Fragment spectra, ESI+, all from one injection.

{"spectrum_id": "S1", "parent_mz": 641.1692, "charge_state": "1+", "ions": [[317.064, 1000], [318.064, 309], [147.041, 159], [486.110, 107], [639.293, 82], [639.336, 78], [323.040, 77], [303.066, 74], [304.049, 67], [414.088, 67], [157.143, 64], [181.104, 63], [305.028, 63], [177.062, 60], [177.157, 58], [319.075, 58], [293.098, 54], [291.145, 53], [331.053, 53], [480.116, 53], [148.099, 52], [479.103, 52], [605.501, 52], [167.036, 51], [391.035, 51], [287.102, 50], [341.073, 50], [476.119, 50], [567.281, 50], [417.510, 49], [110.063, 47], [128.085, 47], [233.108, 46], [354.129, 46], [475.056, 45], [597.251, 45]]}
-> The ion is C28H33O17+. Eluted at 5.0 min.
Annotated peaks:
m/z 479.103 C18H23O15+
m/z 391.035 C10H15O16+
m/z 341.073 C11H17O12+
m/z 323.040 C14H11O9+
m/z 317.064 C16H13O7+
m/z 305.028 C14H9O8+
m/z 303.066 C19H11O4+
m/z 293.098 C22H13O+
m/z 291.145 C13H23O7+

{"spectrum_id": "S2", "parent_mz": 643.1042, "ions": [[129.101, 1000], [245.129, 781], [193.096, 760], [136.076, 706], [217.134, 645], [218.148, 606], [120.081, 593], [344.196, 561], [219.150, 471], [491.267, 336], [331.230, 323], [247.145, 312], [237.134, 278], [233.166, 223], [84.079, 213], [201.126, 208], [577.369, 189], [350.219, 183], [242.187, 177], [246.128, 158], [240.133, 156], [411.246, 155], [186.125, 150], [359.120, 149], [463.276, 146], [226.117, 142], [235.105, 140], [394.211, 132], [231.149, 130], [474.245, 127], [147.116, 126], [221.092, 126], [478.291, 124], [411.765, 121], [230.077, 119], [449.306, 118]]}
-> No confident match or formula. Eluted at 6.1 min.

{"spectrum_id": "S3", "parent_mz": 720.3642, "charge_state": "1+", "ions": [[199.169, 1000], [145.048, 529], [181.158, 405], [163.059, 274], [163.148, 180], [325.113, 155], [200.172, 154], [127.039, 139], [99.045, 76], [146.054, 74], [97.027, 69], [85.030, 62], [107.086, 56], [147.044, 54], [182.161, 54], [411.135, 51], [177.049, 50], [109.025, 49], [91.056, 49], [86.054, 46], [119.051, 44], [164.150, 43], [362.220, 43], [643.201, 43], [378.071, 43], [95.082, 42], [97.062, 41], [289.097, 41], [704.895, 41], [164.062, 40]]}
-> Ion C30H58NO18+, likely [M+NH4]+ of C30H54O18; structure open. Eluted at 5.6 min.
Annotated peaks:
m/z 411.135 C12H27O15+
m/z 362.220 C17H32NO7+
m/z 325.113 C12H21O10+
m/z 199.169 C12H23O2+
m/z 181.158 C12H21O+
m/z 163.148 C12H19+
m/z 163.059 C6H11O5+
m/z 147.044 C9H7O2+
m/z 145.048 C6H9O4+
m/z 127.039 C6H7O3+
m/z 107.086 C8H11+
m/z 99.045 C5H7O2+
m/z 97.027 C5H5O2+
m/z 85.030 C4H5O2+

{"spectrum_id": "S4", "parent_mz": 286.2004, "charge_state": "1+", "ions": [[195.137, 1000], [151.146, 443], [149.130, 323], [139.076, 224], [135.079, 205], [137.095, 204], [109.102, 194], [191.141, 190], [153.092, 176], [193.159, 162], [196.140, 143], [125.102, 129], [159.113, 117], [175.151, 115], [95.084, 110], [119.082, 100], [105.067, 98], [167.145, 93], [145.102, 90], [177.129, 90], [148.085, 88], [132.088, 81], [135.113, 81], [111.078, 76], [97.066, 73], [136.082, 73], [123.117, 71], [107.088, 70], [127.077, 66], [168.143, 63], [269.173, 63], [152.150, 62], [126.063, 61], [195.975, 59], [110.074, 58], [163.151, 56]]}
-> Ion C15H28NO4+, likely [M+NH4]+ of C15H24O4; structure open. Eluted at 8.1 min.
Annotated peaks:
m/z 269.173 C15H25O4+ (NH3 lost)
m/z 195.137 C12H19O2+ (C3H9NO2 lost)
m/z 193.159 C13H21O+ (C2H7NO3 lost)
m/z 191.141 C13H19O+ (C2H9NO3 lost)
m/z 153.092 C9H13O2+
m/z 151.146 C11H19+
m/z 145.102 C11H13+
m/z 139.076 C8H11O2+
m/z 137.095 C9H13O+
m/z 135.079 C9H11O+
m/z 127.077 C7H11O2+
m/z 123.117 C9H15+
m/z 109.102 C8H13+
m/z 97.066 C6H9O+
m/z 95.084 C7H11+

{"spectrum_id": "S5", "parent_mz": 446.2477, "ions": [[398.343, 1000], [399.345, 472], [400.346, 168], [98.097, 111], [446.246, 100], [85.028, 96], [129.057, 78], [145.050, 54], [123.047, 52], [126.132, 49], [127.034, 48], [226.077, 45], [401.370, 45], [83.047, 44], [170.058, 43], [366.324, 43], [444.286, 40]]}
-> No confident match or formula. Eluted at 5.9 min.

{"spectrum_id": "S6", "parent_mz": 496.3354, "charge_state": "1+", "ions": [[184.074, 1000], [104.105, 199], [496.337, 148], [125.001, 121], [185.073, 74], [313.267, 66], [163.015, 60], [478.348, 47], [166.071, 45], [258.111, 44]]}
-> The ion is C24H51NO7P+. Eluted at 8.7 min.
Annotated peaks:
m/z 496.337 C24H51NO7P+ (precursor)
m/z 163.015 C5H8O4P+
m/z 125.001 C2H6O4P+

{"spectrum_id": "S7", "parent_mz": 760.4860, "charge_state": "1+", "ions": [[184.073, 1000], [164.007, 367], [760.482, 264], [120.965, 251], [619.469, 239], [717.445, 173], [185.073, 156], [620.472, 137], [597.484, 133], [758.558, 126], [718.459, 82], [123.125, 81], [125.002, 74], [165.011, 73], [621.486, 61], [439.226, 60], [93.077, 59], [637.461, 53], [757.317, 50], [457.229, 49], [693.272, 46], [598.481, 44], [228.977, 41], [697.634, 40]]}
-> The ion is C41H72NNaO8P+. Likely class: Glycerophospholipids. Eluted at 12.6 min.
Annotated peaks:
m/z 760.482 C41H72NNaO8P+ (precursor)
m/z 717.445 C39H67NaO8P+ (C2H5N lost)
m/z 457.229 C21H39NaO7P+
m/z 164.007 C2H8NNaO4P+

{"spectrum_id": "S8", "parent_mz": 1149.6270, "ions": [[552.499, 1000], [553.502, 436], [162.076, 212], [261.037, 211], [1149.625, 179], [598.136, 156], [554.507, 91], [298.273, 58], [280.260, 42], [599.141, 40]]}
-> No annotation. Eluted at 10.5 min.

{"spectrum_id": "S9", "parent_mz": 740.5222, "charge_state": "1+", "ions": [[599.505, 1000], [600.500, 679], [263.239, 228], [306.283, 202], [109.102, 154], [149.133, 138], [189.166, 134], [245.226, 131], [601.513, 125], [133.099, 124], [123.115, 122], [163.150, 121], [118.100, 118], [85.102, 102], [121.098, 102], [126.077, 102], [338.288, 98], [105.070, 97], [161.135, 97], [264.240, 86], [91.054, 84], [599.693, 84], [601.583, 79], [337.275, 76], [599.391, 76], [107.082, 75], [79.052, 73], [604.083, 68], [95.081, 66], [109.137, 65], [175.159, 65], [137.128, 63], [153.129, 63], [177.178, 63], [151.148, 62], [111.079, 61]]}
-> Level 3: PE 36:4 | C41H74NO8P | [M+H]+. Sum composition; the individual chains are not resolved. Eluted at 13.4 min.
Annotated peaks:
m/z 600.500 C38H66NO4+
m/z 599.505 C39H67O4+
m/z 337.275 C21H37O3+
m/z 263.239 C18H31O+
m/z 245.226 C18H29+
m/z 151.148 C11H19+
m/z 149.133 C11H17+
m/z 123.115 C9H15+
m/z 111.079 C7H11O+
m/z 109.102 C8H13+
m/z 105.070 C8H9+
m/z 91.054 C7H7+
m/z 85.102 C6H13+

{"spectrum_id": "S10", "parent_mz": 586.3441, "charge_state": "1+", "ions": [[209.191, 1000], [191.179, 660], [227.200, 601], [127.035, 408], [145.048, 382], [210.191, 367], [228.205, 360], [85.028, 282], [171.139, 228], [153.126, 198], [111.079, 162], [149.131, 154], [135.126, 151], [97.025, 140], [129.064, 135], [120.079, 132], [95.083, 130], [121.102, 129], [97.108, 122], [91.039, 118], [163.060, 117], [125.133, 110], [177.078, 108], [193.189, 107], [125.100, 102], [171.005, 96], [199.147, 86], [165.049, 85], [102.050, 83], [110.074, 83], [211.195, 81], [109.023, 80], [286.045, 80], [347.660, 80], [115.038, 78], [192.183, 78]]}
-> Ion C26H52NO13+, likely [M+NH4]+ of C26H48O13; structure open. Eluted at 6.2 min.
Annotated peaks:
m/z 227.200 C14H27O2+
m/z 209.191 C14H25O+
m/z 199.147 C15H19+
m/z 191.179 C14H23+
m/z 171.139 C10H19O2+
m/z 163.060 C6H11O5+
m/z 153.126 C10H17O+
m/z 149.131 C11H17+
m/z 145.048 C6H9O4+
m/z 125.133 C9H17+
m/z 121.102 C9H13+
m/z 115.038 C5H7O3+
m/z 111.079 C7H11O+
m/z 91.039 C3H7O3+
m/z 85.028 C4H5O2+

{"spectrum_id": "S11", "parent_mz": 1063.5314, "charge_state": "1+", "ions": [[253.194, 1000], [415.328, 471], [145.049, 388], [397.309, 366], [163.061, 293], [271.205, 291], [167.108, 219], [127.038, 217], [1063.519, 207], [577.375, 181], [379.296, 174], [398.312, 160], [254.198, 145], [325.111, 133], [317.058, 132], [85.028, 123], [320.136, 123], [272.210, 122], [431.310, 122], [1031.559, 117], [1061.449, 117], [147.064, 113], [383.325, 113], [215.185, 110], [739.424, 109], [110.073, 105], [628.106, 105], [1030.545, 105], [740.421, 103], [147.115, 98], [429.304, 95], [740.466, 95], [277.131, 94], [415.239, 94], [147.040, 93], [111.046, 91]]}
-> The ion is C51H83O23+. Eluted at 5.7 min.
Annotated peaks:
m/z 1063.519 C51H83O23+ (precursor)
m/z 739.424 C39H63O13+
m/z 429.304 C27H41O4+
m/z 415.239 C32H31+
m/z 397.309 C27H41O2+
m/z 379.296 C27H39O+
m/z 325.111 C12H21O10+
m/z 271.205 C19H27O+
m/z 253.194 C19H25+
m/z 163.061 C6H11O5+
m/z 147.115 C11H15+
m/z 147.064 C6H11O4+
m/z 145.049 C6H9O4+
m/z 127.038 C6H7O3+
m/z 85.028 C4H5O2+

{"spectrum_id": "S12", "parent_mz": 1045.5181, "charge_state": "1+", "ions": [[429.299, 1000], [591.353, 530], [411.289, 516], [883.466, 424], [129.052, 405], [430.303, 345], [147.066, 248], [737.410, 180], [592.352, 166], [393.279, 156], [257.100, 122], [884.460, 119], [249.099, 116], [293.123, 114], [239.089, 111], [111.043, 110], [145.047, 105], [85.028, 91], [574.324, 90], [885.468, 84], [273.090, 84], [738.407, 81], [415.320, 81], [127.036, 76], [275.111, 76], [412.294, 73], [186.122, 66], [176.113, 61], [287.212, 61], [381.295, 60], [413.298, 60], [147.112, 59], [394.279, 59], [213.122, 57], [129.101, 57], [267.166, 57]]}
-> The ion is C51H81O22+. Eluted at 5.6 min.
Annotated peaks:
m/z 883.466 C45H71O17+
m/z 429.299 C27H41O4+
m/z 415.320 C27H43O3+
m/z 411.289 C27H39O3+
m/z 393.279 C27H37O2+
m/z 381.295 C23H41O4+
m/z 293.123 C12H21O8+
m/z 275.111 C12H19O7+
m/z 273.090 C19H13O2+
m/z 257.100 C12H17O6+
m/z 249.099 C10H17O7+
m/z 239.089 C12H15O5+
m/z 147.066 C6H11O4+
m/z 111.043 C6H7O2+
m/z 85.028 C4H5O2+

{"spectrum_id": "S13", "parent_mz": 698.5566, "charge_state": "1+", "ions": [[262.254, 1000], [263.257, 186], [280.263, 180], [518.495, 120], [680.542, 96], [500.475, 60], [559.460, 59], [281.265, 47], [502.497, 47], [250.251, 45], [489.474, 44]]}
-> Ion C40H76NO8+, likely [M+H]+ of C40H75NO8; structure open. Eluted at 12.8 min.
Annotated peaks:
m/z 680.542 C40H74NO7+ (H2O lost)
m/z 559.460 C32H63O7+
m/z 518.495 C34H64NO2+
m/z 502.497 C34H64NO+
m/z 280.263 C18H34NO+
m/z 262.254 C18H32N+
m/z 250.251 C17H32N+

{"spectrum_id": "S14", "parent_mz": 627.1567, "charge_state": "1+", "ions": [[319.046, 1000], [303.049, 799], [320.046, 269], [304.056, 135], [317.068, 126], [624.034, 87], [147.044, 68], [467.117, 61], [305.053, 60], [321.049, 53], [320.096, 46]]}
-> The ion is C27H31O17+. Eluted at 4.8 min.
Annotated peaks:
m/z 467.117 C21H23O12+
m/z 319.046 C15H11O8+
m/z 303.049 C15H11O7+
m/z 147.044 C9H7O2+

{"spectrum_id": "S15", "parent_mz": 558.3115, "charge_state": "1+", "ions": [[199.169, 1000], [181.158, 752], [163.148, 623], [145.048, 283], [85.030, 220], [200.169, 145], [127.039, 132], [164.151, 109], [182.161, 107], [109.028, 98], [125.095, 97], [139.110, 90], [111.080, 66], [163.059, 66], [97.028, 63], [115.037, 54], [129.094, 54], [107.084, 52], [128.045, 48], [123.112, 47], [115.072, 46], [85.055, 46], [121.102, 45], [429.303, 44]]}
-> Ion C24H48NO13+, likely [M+NH4]+ of C24H44O13; structure open. Eluted at 5.6 min.
Annotated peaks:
m/z 199.169 C12H23O2+
m/z 181.158 C12H21O+
m/z 163.148 C12H19+
m/z 163.059 C6H11O5+
m/z 145.048 C6H9O4+
m/z 127.039 C6H7O3+
m/z 125.095 C8H13O+
m/z 121.102 C9H13+
m/z 111.080 C7H11O+
m/z 109.028 C6H5O2+
m/z 107.084 C8H11+
m/z 97.028 C5H5O2+
m/z 85.030 C4H5O2+

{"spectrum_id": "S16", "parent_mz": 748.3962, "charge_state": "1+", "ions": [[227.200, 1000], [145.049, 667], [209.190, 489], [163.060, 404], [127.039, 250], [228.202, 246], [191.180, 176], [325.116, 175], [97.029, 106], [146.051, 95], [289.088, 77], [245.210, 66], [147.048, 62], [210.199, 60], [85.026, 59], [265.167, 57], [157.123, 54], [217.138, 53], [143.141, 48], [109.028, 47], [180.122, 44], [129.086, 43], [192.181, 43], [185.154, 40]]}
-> Ion C32H62NO18+, likely [M+NH4]+ of C32H58O18; structure open. Eluted at 6.2 min.
Annotated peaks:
m/z 245.210 C14H29O3+
m/z 227.200 C14H27O2+
m/z 209.190 C14H25O+
m/z 191.180 C14H23+
m/z 185.154 C11H21O2+
m/z 180.122 C7H18NO4+
m/z 163.060 C6H11O5+
m/z 157.123 C9H17O2+
m/z 145.049 C6H9O4+
m/z 127.039 C6H7O3+
m/z 109.028 C6H5O2+
m/z 97.029 C5H5O2+

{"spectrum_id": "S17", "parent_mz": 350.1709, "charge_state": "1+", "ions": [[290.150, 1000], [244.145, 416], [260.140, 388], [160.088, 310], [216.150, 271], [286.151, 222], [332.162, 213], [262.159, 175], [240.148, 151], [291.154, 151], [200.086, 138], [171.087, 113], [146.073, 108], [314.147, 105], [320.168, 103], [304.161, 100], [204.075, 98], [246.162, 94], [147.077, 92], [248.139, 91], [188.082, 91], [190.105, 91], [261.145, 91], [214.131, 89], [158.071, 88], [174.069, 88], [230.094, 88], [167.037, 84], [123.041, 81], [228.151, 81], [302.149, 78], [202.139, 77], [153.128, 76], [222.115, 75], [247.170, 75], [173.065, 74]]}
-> Ion C17H24N3O5+, likely [M+H]+ of C17H23N3O5; structure open. Eluted at 4.7 min.
Annotated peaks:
m/z 332.162 C17H22N3O4+ (H2O lost)
m/z 314.147 C17H20N3O3+ (2 H2O lost)
m/z 302.149 C16H20N3O3+ (CH4O2 lost)
m/z 290.150 C15H20N3O3+ (C2H4O2 lost)
m/z 260.140 C14H18N3O2+ (C3H6O3 lost)
m/z 248.139 C13H18N3O2+
m/z 247.170 C16H23O2+
m/z 244.145 C14H18N3O+
m/z 240.148 C15H18N3+
m/z 216.150 C13H18N3+
m/z 204.075 C10H10N3O2+
m/z 190.105 C8H16NO4+
m/z 188.082 C10H10N3O+
m/z 160.088 C9H10N3+
m/z 158.071 C9H8N3+
m/z 153.128 C10H17O+
m/z 147.077 C5H11N2O3+
m/z 123.041 C2H7N2O4+

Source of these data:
Organism: Solanum tuberosum
MS platform: maXis Impact
Flesh color: Purple
Treatment: Fries
Material: potato tuber
Strain: All Blue
Method: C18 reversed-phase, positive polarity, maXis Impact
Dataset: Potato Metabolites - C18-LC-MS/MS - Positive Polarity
